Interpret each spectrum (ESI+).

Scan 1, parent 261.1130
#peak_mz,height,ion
149.061,3,
177.054,14,C10H9O3+
205.051,100,C11H9O4+
206.053,8,
261.113,71,precursor
What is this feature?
Likely formula C15H16O4 ([M+H]+, ion C15H17O4+). Retention 5.3 min.

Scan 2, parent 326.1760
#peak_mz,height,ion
77.039,4,
105.034,100,C7H5O+
121.064,8,C8H9O+
133.067,3,
169.099,3,
171.081,3,
172.086,3,
187.111,35,C13H15O+
188.113,6,
205.126,17,
213.051,4,
242.118,3,
282.085,4,
283.095,6,
285.117,7,
297.093,4,
308.165,88,C20H22NO2+
309.165,15,
326.179,38,precursor
Which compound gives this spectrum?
Likely formula C20H23NO3 ([M+H]+, ion C20H24NO3+). Retention 5.3 min.

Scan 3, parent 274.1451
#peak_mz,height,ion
213.059,7,
214.062,10,
229.086,100,C14H13O3+
230.092,13,
258.073,4,
274.141,4,precursor
Annotation?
Ion formula C16H20NO3+; adduct and structure open. Retention 5.4 min.

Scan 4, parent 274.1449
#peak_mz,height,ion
213.056,4,
214.064,4,
229.087,100,C14H13O3+
230.090,19,
266.073,3,
Which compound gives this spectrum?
Ion formula C16H20NO3+; adduct and structure open. Retention 5.4 min.

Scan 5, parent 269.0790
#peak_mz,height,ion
81.068,7,
117.017,7,
131.013,4,
131.048,3,
159.044,6,C10H7O2+
160.045,5,
173.058,4,C9H10NaO2+
175.041,10,C10H7O3+
176.047,11,
187.041,8,C11H7O3+
189.035,5,
200.043,4,
201.052,4,C10H10NaO3+
211.075,6,
213.034,5,
224.135,7,
228.088,4,
229.087,100,C14H13O3+
230.093,7,
231.093,6,
247.063,3,
248.014,5,
249.051,4,
251.067,31,C14H12NaO3+
252.075,12,
254.250,4,
256.058,4,
257.066,3,
266.069,4,
269.082,22,precursor
Best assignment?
Likely formula C14H14O4 ([M+Na]+, ion C14H14NaO4+). Retention 5.5 min.

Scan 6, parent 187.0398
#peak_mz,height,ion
115.053,2,C9H7+
116.059,1,
129.065,1,
131.049,28,C9H7O+
133.064,1,
159.045,11,C10H7O2+
160.046,1,
165.060,1,
171.045,1,
185.058,1,
187.040,100,precursor
Identity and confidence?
Ion formula C11H7O3+; adduct and structure open. Retention 5.5 min.

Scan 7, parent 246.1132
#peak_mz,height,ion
117.062,3,
168.090,3,
173.099,3,
175.039,19,C10H7O3+
187.040,8,C11H7O3+
187.075,4,C12H11O2+
189.056,11,C11H9O3+
201.059,5,
214.067,5,
229.087,100,C14H13O3+
230.089,13,
Annotation?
Ion formula C14H16NO3+; adduct and structure open. Retention 5.5 min.
Candidates, with the chance of each: 9% Seselin, CC1(C)C=Cc2c(ccc3ccc(=O)oc23)O1 as [M+NH4]+ | 8% 3-amino-2,2-dimethyl-3,4-dihydropyrano[3,2-g]chromen-8-one, CC1(C)Oc2cc3oc(=O)ccc3cc2CC1N as [M+H]+ | 4% 2,2-dimethylpyrano[3,2-h]chromen-9-one, CC1(C)C=Cc2ccc3ccc(=O)oc3c2O1 as [M+NH4]+ | 3% angenomalin, C=C(C)C1Cc2c(ccc3ccc(=O)oc23)O1 as [M+NH4]+ | 76% none of these

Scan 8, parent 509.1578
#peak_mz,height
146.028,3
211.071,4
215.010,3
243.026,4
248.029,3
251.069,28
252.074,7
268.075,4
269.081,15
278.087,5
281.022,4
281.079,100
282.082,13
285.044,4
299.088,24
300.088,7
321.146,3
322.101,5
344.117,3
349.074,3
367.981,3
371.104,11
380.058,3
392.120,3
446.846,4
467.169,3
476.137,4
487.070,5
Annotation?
Unknown. Retention 5.7 min.

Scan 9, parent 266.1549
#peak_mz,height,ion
91.053,2,C7H7+
105.068,7,
130.067,3,C9H8N+
131.049,39,C9H7O+
132.053,2,
136.112,4,C9H14N+
138.171,3,
143.086,2,C11H11+
168.083,6,C12H10N+
171.853,3,
178.068,2,
180.062,2,
180.081,8,C13H10N+
181.090,35,
184.111,4,C13H14N+
194.098,3,C14H12N+
195.105,5,
196.111,22,C14H14N+
207.107,3,
208.116,4,
209.087,5,
210.124,2,
212.078,2,
218.095,2,
220.103,2,
221.119,2,
222.129,4,C16H16N+
224.111,15,
228.097,3,
237.160,3,
238.161,10,C17H20N+
244.043,2,
249.143,2,
259.099,2,
261.840,2,
266.154,100,precursor
Identity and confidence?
Ion formula C18H20NO+; adduct and structure open. Retention 5.9 min.

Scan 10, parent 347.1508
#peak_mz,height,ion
85.065,11,C5H9O+
175.040,23,C10H7O3+
189.018,5,
199.040,4,
199.074,5,
203.033,7,C11H7O4+
203.072,7,C12H11O3+
217.088,6,C13H13O3+
227.072,48,C14H11O3+
228.074,7,
245.082,100,C14H13O4+
246.084,11,
322.093,3,
325.105,7,
329.096,4,
329.139,60,C19H21O5+
330.142,10,
331.146,3,
347.151,8,precursor
Best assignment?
Likely formula C19H22O6 ([M+H]+, ion C19H23O6+). Class: Coumarins and derivatives. Retention 5.9 min.
Candidates for C19H22O6 [M+H]+, with the chance of each: 47% CC(C)CC(=O)OC1C(O)c2c(ccc3ccc(=O)oc23)OC1(C)C | 8% CCC(C)C(=O)OC1C(O)c2c(ccc3ccc(=O)oc23)OC1(C)C | 3% CC(C)CC(=O)OC1c2c(ccc3ccc(=O)oc23)OC(C)(C)C1O | 42% none of these

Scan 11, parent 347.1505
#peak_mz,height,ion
85.065,12,C5H9O+
171.082,3,
175.040,18,C10H7O3+
176.043,3,
187.040,4,C11H7O3+
199.078,4,
203.034,5,C11H7O4+
203.071,4,C12H11O3+
217.088,5,C13H13O3+
227.072,49,C14H11O3+
228.076,5,
245.082,100,C14H13O4+
246.086,11,
303.054,3,
325.104,5,
329.139,67,C19H21O5+
330.144,8,
347.151,7,precursor
Annotation?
Likely formula C19H22O6 ([M+H]+, ion C19H23O6+). Class: Coumarins and derivatives. Retention 5.9 min.
Candidates for C19H22O6 [M+H]+, with the chance of each: 47% CC(C)CC(=O)OC1C(O)c2c(ccc3ccc(=O)oc23)OC1(C)C | 8% CCC(C)C(=O)OC1C(O)c2c(ccc3ccc(=O)oc23)OC1(C)C | 3% CC(C)CC(=O)OC1c2c(ccc3ccc(=O)oc23)OC(C)(C)C1O | 42% none of these

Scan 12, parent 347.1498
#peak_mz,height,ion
85.064,12,C5H9O+
175.041,17,
187.038,5,C11H7O3+
189.021,3,
199.076,4,
203.035,5,C11H7O4+
203.072,3,
217.087,6,C13H13O3+
227.071,43,C14H11O3+
228.075,8,
245.082,100,C14H13O4+
246.086,12,
303.057,3,
325.102,8,
329.139,66,C19H21O5+
330.140,10,
347.150,8,precursor
What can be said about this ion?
Likely formula C19H22O6 ([M+H]+, ion C19H23O6+). Class: Coumarins and derivatives. Retention 5.9 min.
Candidates for C19H22O6 [M+H]+, with the chance of each: 47% CC(C)CC(=O)OC1C(O)c2c(ccc3ccc(=O)oc23)OC1(C)C | 8% CCC(C)C(=O)OC1C(O)c2c(ccc3ccc(=O)oc23)OC1(C)C | 3% CC(C)CC(=O)OC1c2c(ccc3ccc(=O)oc23)OC(C)(C)C1O | 42% none of these

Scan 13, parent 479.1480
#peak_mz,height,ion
229.086,5,C14H13O3+
251.069,100,
252.074,15,
266.072,4,
269.080,32,
270.085,3,
275.077,4,
292.095,4,
303.058,3,
371.108,6,
What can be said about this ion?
Ion formula C28H24NaO6+; adduct and structure open. Class: Coumarins and derivatives. Retention 6.0 min.

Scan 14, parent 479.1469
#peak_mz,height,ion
249.180,7,
251.068,100,C14H12NaO3+
252.071,15,
266.071,11,
269.079,37,
270.084,5,
371.104,4,C25H16NaO2+
380.114,3,
479.145,3,precursor
Annotation?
Ion formula C28H24NaO6+; adduct and structure open. Retention 6.0 min.

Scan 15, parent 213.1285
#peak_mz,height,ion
115.059,3,
119.008,3,
125.986,7,
128.063,3,
141.072,4,
143.997,7,
145.067,11,
152.030,3,
153.070,5,C12H9+
155.088,8,
156.086,3,
157.065,8,C11H9O+
158.070,3,
159.082,9,
161.035,5,
162.019,3,
167.086,10,C13H11+
168.091,5,
169.069,5,
169.114,3,
170.043,3,
171.080,30,C12H11O+
172.088,13,
173.093,3,
180.083,3,
181.100,9,
182.110,11,
183.081,9,C13H11O+
184.090,10,
185.101,10,
186.101,4,
197.096,8,C14H13O+
198.104,24,
199.106,5,
211.112,3,
213.129,100,precursor
What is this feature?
Ion formula C15H17O+; adduct and structure open. Retention 6.0 min.

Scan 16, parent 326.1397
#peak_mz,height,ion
227.059,4,
255.054,15,
270.077,100,C15H12NO4+
271.079,10,
281.077,5,
326.141,20,precursor
Identity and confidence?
Ion formula C19H20NO4+; adduct and structure open. Retention 6.2 min.
Candidates for C19H19NO4 [M+H]+, with the chance of each: 22% Junosine, CC(C)=CCc1c(O)cc2c(c1O)c(=O)c1cccc(O)c1n2C | 10% Buxifoliadine C, COc1cc2[nH]c3c(O)cccc3c(=O)c2c(O)c1CC=C(C)C | 6% Glycocitrine-I, CC(C)=CCc1c(O)cc(O)c2c(=O)c3cccc(O)c3n(C)c12 | 62% none of these

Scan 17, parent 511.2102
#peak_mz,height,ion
251.066,5,C14H12NaO3+
265.086,4,
267.100,100,
268.105,17,
281.080,14,
282.080,4,
299.086,5,
Identity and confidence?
Ion formula C30H32NaO6+; adduct and structure open. Retention 6.4 min.

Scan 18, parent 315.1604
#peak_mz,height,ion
149.061,7,C9H9O2+
175.039,11,C10H7O3+
203.035,100,C11H7O4+
204.037,7,
259.098,34,C15H15O4+
260.099,5,
286.072,3,
315.160,64,precursor
Annotation?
Likely formula C19H22O4 ([M+H]+, ion C19H23O4+). Retention 6.4 min.
Candidates for C19H22O4 [M+H]+, with the chance of each: 23% Eriosemation, CC(C)=CCc1c(O)c(CC=C(C)C)c2occc(=O)c2c1O | 77% none of these

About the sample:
Organism: Citrus sinensis
Acquired on: maXis 4G
Preparation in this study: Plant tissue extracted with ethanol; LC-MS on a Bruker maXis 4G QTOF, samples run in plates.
This injection: hlb disease rating: 3; material: Roots; genotype: rootstock: Swingle; strain: Hamlin
Dataset: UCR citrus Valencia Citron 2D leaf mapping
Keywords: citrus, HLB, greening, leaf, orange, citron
